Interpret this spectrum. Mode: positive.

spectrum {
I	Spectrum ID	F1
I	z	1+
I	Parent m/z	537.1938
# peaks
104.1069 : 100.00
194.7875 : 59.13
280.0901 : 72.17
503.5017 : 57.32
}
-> C8H20NO6P, seen as [2M+Na]+; assigned to Glycero-3-phosphocholine, C[N+](C)(C)CCOP(=O)([O-])OCC(O)CO. Another ion of the same compound would help confirm this. tR 10.3 min. Collision energy 50.
Annotated peaks: 104.1069 C5H14NO+ choline

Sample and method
Instrument: Thermo Orbitrap Exploris 240
Run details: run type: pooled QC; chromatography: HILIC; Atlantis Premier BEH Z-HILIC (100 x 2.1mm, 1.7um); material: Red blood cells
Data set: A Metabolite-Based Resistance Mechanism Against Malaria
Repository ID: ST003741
